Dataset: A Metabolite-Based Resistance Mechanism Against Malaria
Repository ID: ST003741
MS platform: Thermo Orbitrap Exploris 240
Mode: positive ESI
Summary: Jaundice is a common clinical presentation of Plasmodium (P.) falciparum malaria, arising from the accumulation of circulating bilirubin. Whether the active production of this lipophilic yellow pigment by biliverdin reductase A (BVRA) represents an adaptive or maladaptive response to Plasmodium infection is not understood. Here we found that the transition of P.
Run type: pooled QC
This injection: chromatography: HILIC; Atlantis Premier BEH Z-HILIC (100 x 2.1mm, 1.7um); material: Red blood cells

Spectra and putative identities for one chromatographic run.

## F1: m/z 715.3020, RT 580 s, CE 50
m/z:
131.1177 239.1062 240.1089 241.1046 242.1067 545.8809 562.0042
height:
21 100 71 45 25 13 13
Not annotated.

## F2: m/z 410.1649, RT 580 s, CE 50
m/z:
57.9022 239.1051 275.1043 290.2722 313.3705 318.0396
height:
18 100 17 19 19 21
Unknown.

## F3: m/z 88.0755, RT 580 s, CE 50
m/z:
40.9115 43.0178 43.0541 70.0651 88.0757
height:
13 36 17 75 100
Composition C4H10NO+; not identified further. May be an in-source fragment. (p = 1.00).
Assigned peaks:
88.0757 C4H10NO+ precursor
70.0651 C4H8N+ loss of H2O
43.0541 C3H7+ loss of CH3NO
43.0178 C2H3O+ loss of C2H7N

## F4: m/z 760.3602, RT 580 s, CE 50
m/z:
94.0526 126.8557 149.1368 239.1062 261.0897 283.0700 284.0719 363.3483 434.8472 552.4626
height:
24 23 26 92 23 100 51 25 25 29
Not annotated.

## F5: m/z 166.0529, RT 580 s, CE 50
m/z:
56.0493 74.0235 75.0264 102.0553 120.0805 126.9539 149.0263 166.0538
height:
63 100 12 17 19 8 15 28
Methionine sulfoxide, C5H11NO3S, [M+H]+, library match (level 2). SMILES CS(=O)CCC(N)C(=O)O. (Organic acids and derivatives > Carboxylic acids and derivatives).
Assigned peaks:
166.0538 C5H12NO3S+ precursor
149.0263 C5H9O3S+ loss of NH3
102.0553 C4H8NO2+ from *CCC(N)C(=O)O
74.0235 C2H4NO2+ loss of C3H8OS
56.0493 C3H6N+ loss of C2H6O3S

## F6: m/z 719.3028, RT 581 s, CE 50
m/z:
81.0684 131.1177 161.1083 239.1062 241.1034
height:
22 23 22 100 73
No confident match or formula.

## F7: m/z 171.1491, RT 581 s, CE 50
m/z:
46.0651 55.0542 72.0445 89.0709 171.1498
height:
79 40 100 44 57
Ion C9H19N2O+, likely [M+H]+ of C9H18N2O; structure open. Class: Organic carbonic acids and derivatives. (p = 0.99).
Assigned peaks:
171.1498 C9H19N2O+ precursor
89.0709 C3H9N2O+ loss of C6H10
72.0445 C3H6NO+ loss of C6H13N
55.0542 C4H7+ loss of C5H12N2O
46.0651 C2H8N+ loss of C7H11NO
Possible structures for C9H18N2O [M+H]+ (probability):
0.31 3-Cyclohexyl-1,1-dimethylurea, CN(C)C(=O)NC1CCCCC1
0.69 not listed

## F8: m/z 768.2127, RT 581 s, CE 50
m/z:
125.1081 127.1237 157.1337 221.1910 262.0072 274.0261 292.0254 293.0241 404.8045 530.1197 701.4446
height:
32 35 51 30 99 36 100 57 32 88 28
Not annotated.

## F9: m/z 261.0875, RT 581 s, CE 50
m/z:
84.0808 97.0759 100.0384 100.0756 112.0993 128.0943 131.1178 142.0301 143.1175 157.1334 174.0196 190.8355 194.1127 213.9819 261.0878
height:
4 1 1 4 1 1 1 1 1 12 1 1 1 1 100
C8H18N2O4S, seen as [M+Na]+; assigned to 4-(2-Hydroxyethyl)-1-piperazineethanesulfonic acid, O=S(=O)(O)CCN1CCN(CCO)CC1. Class: Diazinanes. (p = 0.97).
Assigned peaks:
261.0878 C8H18N2NaO4S+ precursor
174.0196 C4H9NNaO3S+ loss of C4H9NO
157.1334 C8H17N2O+ from *CCN1CCN(CCO)CC1
143.1175 C7H15N2O+ from *CN1CCN(CCO)CC1
142.0301 C4H9NNaOS+ loss of C4H9NO3
131.1178 C6H15N2O+ from *N1CCN(CCO)CC1
100.0756 C5H10NO+ loss of C3H8NNaO3S
100.0384 C4H6NO2+ loss of C4H12NNaO2S
97.0759 C5H9N2+ loss of C3H9NaO4S
84.0808 C5H10N+ loss of C3H8NNaO4S
Possible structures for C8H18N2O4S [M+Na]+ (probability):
0.97 4-(2-Hydroxyethyl)-1-piperazineethanesulfonic acid, O=S(=O)(O)CCN1CCN(CCO)CC1
0.03 not listed

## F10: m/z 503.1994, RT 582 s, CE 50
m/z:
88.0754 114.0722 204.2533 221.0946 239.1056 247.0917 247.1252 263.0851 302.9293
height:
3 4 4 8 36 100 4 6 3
Unassigned.

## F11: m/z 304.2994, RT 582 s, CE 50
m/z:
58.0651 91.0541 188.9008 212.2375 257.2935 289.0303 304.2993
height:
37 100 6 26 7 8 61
[M]+ of C21H38N: Benzododecinium, CCCCCCCCCCCC[N+](C)(C)Cc1ccccc1, or an isomer much like it. Class: Benzene and substituted derivatives. (p = 0.97).
Assigned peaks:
304.2993 C21H38N+ precursor
212.2375 C14H30N+ loss of C7H8
91.0541 C7H7+
58.0651 C3H8N+
Possible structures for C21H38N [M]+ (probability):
0.97 Benzododecinium, CCCCCCCCCCCC[N+](C)(C)Cc1ccccc1
0.03 not listed

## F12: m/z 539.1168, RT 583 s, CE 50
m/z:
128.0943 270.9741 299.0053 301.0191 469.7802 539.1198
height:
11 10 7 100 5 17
No confident match or formula.

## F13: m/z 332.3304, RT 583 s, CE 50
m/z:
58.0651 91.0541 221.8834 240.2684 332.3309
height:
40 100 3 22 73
[M]+ of C23H42N: Benzyl-dimethyl-tetradecylammonium, CCCCCCCCCCCCCC[N+](C)(C)Cc1ccccc1, or an isomer much like it. Class: Benzene and substituted derivatives. (p = 0.96).
Assigned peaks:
332.3309 C23H42N+ precursor
240.2684 C16H34N+ loss of C7H8
91.0541 C7H7+
58.0651 C3H8N+
Possible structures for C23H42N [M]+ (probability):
0.96 Benzyl-dimethyl-tetradecylammonium, CCCCCCCCCCCCCC[N+](C)(C)Cc1ccccc1
0.04 not listed

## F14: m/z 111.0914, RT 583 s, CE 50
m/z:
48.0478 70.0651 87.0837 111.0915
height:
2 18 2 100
Composition C6H11N2+; not identified further. (p = 0.99).
Assigned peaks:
111.0915 C6H11N2+ precursor
70.0651 C4H8N+ loss of C2H3N

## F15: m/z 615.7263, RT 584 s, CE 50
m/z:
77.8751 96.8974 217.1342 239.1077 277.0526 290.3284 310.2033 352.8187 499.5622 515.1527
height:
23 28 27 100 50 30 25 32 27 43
No confident match or formula.

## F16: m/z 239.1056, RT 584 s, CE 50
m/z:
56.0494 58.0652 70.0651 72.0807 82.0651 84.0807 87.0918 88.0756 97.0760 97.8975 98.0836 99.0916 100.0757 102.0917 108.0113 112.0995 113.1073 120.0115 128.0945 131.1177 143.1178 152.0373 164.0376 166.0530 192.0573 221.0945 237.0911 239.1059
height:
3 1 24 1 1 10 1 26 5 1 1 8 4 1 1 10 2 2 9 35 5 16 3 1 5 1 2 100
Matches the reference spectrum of 4-(2-Hydroxyethyl)-1-piperazineethanesulfonic acid. Formula C8H18N2O4S, ion [M+H]+, structure O=S(=O)([O-])CCN1CC[NH+](CCO)CC1. Belongs to Organoheterocyclic compounds > Diazinanes. May be an in-source fragment of F10.
Assigned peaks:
239.1059 C8H19N2O4S+ precursor
221.0945 C8H17N2O3S+ loss of H2O
164.0376 C5H10NO3S+ loss of C3H9NO
152.0373 C4H10NO3S+ loss of C4H9NO
143.1178 C7H15N2O+ loss of CH4O3S
131.1177 C6H15N2O+ loss of C2H4O3S
100.0757 C5H10NO+ loss of C3H9NO3S
99.0916 C5H11N2+ loss of C3H8O4S
97.0760 C5H9N2+ loss of C3H10O4S
88.0756 C4H10NO+ loss of C4H9NO3S
84.0807 C5H10N+ loss of C3H9NO4S
70.0651 C4H8N+ loss of C4H11NO4S
58.0652 C3H8N+ loss of C5H11NO4S

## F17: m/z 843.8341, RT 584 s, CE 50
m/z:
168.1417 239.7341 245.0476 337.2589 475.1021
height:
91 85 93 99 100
No confident match or formula.

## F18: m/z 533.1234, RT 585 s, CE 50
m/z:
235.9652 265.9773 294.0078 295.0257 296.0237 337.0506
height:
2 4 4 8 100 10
Not annotated.

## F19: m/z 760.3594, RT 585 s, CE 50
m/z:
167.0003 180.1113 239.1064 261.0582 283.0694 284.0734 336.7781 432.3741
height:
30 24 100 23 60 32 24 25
Not annotated.

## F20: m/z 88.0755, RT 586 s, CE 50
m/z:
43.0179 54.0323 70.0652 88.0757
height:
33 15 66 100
Composition C4H10NO+; not identified further. May be an in-source fragment. (p = 0.99).
Assigned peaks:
88.0757 C4H10NO+ precursor
70.0652 C4H8N+ loss of H2O
43.0179 C2H3O+ loss of C2H7N

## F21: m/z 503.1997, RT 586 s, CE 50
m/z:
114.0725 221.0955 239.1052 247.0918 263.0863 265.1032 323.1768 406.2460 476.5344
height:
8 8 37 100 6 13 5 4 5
No confident match or formula.

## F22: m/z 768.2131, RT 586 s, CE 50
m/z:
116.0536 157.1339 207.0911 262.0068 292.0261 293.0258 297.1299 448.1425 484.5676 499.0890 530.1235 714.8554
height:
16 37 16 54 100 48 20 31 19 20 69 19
Unknown.
